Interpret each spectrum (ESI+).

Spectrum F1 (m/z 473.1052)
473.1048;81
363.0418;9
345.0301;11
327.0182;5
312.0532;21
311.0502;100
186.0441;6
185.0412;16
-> C21H22NaO11+; most likely C21H22O11 as [M+Na]+. No structure assigned. (p = 0.98). RT = 3.1 min.
Peaks:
- m/z 185.0412 C6H10NaO5+
- m/z 311.0502 C15H12NaO6+ loss of C6H10O5
- m/z 473.1048 C21H22NaO11+ (precursor)

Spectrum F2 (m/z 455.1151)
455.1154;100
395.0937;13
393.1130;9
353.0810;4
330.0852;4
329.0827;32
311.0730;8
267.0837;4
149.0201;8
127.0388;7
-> Level 2: Licoagroside B | C18H24O12 | [M+Na]+ | Cc1occc(=O)c1OC1OC(COC(=O)CC(C)(O)CC(=O)O)C(O)C(O)C1O No standard was run, so an isomer is possible. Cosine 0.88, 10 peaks. RT = 3.0 min.
Peaks:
- m/z 127.0388 C6H7O3+
- m/z 149.0201 C6H6NaO3+
- m/z 393.1130 C17H22NaO9+ loss of CH2O3
- m/z 455.1154 C18H24NaO12+ (precursor)

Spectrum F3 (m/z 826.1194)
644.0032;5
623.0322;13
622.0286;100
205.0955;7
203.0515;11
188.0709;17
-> No confident match or formula. RT = 0.9 min

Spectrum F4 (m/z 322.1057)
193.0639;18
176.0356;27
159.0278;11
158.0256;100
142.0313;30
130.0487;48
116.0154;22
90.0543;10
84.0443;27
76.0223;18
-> C11H20N3O6S+; most likely C11H19N3O6S as [M+H]+. No structure assigned. (p = 0.99). RT = 0.3 min.
Structure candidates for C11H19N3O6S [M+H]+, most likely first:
- homoglutathione, NC(CCC(=O)NC(CS)C(=O)NCCC(=O)O)C(=O)O: 47%
- something else: 53%
Peaks:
- m/z 76.0223 C2H6NS+
- m/z 84.0443 C4H6NO+
- m/z 90.0543 C3H8NO2+
- m/z 116.0154 C4H6NOS+
- m/z 130.0487 C5H8NO3+ loss of C6H12N2O3S
- m/z 142.0313 C6H8NOS+ loss of C5H12N2O5
- m/z 158.0256 C6H8NO2S+ loss of C5H12N2O4
- m/z 176.0356 C6H10NO3S+ loss of C5H10N2O3
- m/z 193.0639 C6H13N2O3S+ loss of C5H7NO3

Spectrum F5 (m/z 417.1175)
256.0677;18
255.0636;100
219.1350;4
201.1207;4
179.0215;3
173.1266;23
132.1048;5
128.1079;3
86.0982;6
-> The ion is C21H21O9+. (p = 0.97). RT = 3.5 min.
Structure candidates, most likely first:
- Daidzin, O=c1c(-c2ccc(O)cc2)coc2cc(OC3OC(CO)C(O)C(O)C3O)ccc12 as [M+H]+: 13%
- O=c1cc(-c2ccccc2)oc2cc(OC3OC(CO)C(O)C(O)C3O)cc(O)c12 as [M+H]+: 5%
- OCC1OC(Oc2cc3ccccc3[o+]c2-c2ccc(O)c(O)c2)C(O)C(O)C1O as [M]+: 3%
- something else: 79%
Peaks:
- m/z 255.0636 C15H11O4+ loss of C6H10O5

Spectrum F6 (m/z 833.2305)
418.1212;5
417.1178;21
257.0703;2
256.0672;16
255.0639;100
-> The ion is C42H41O18+. (p = 0.96). RT = 3.5 min.
Structure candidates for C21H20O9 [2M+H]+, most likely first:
- Daidzin, O=c1c(-c2ccc(O)cc2)coc2cc(OC3OC(CO)C(O)C(O)C3O)ccc12: 30%
- O=c1cc(-c2ccccc2)oc2cc(OC3OC(CO)C(O)C(O)C3O)cc(O)c12: 11%
- Toringin, O=c1cc(-c2ccccc2)oc2cc(O)cc(OC3OC(CO)C(O)C(O)C3O)c12: 3%
- O=c1cc(-c2ccc(OC3OC(CO)C(O)C(O)C3O)c(O)c2)oc2ccccc12: 3%
- something else: 53%
Peaks:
- m/z 255.0639 C15H11O4+

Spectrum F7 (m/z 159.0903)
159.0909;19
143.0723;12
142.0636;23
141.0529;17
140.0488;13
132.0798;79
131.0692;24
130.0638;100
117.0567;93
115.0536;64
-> C10H11N2+; most likely C10H10N2 as [M+H]+. No structure assigned. Likely class: Indoles and derivatives. (p = 0.94). RT = 0.9 min.
Structure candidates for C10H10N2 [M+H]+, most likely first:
- 1,2,3,4-tetrahydropyrrolo[2,3-b]indole, c1ccc2c3c([nH]c2c1)NCC3: 39%
- 3-(aziridin-2-yl)-1H-indole, c1ccc2c(C3CN3)c[nH]c2c1: 10%
- 2-(1H-indol-3-yl)ethanimine, N=CCc1c[nH]c2ccccc12: 6%
- something else: 45%
Peaks:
- m/z 115.0536 C9H7+ loss of CH4N2
- m/z 130.0638 C9H8N+ loss of CH3N
- m/z 132.0798 C9H10N+ loss of HCN
- m/z 142.0636 C10H8N+ loss of NH3
- m/z 159.0909 C10H11N2+ (precursor)

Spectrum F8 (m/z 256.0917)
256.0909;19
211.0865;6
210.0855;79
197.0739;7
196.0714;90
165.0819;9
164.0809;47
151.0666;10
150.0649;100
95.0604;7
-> C10H14N3O5+; most likely C10H13N3O5 as [M+H]+. No structure assigned. (p = 0.98). RT = 0.3 min.
Peaks:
- m/z 95.0604 C5H7N2+ loss of C5H7NO5
- m/z 150.0649 C7H8N3O+ loss of C3H6O4
- m/z 164.0809 C8H10N3O+ loss of C2H4O4
- m/z 196.0714 C8H10N3O3+ loss of C2H4O2
- m/z 210.0855 C9H12N3O3+ loss of CH2O2
- m/z 256.0909 C10H14N3O5+ (precursor)

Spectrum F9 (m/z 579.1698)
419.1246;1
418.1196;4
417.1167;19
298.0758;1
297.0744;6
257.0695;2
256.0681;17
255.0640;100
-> C27H31O14+; most likely C27H30O14 as [M+H]+. No structure assigned. (p = 0.95). RT = 2.9 min.
Peaks:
- m/z 255.0640 C15H11O4+
- m/z 297.0744 C17H13O5+
- m/z 417.1167 C21H21O9+ loss of C6H10O5

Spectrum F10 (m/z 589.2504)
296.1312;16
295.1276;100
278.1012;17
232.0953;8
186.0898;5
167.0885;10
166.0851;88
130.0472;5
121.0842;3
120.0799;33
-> The ion is C28H37N4O10+. (p = 1.00). RT = 1.4 min.
Peaks:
- m/z 120.0799 C8H10N+
- m/z 166.0851 C9H12NO2+
- m/z 186.0898 C12H12NO+
- m/z 232.0953 C13H14NO3+
- m/z 278.1012 C14H16NO5+
- m/z 295.1276 C14H19N2O5+

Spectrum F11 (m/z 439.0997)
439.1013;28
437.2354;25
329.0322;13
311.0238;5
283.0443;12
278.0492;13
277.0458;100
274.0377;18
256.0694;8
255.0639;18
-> C21H20NaO9+; most likely C21H20O9 as [M+Na]+. No structure assigned. (p = 0.99). RT = 3.5 min.
Structure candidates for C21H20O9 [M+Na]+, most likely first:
- Daidzin, O=c1c(-c2ccc(O)cc2)coc2cc(OC3OC(CO)C(O)C(O)C3O)ccc12: 30%
- something else: 70%
Peaks:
- m/z 277.0458 C15H10NaO4+ loss of C6H10O5
- m/z 283.0443 C12H11O8+ loss of C9H9NaO
- m/z 439.1013 C21H20NaO9+ (precursor)

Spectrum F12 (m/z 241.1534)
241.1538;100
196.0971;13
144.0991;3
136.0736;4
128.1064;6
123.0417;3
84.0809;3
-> The ion is C12H21N2O3+. (p = 0.99). RT = 0.4 min.
Peaks:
- m/z 84.0809 C5H10N+ loss of C7H11NO3
- m/z 123.0417 C7H7O2+ loss of C5H14N2O
- m/z 128.1064 C7H14NO+ loss of C5H7NO2
- m/z 136.0736 C8H10NO+ loss of C4H11NO2
- m/z 196.0971 C10H14NO3+ loss of C2H7N
- m/z 241.1538 C12H21N2O3+ (precursor)

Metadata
Source given for the study: food metagenome
Acquired on: maXis
Preparation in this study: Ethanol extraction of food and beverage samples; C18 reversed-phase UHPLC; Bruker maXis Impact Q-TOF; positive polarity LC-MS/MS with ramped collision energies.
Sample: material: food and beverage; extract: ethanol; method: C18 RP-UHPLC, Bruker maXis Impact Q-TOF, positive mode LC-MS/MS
Dataset: Global Foodomics dataset 3500
Tags: food
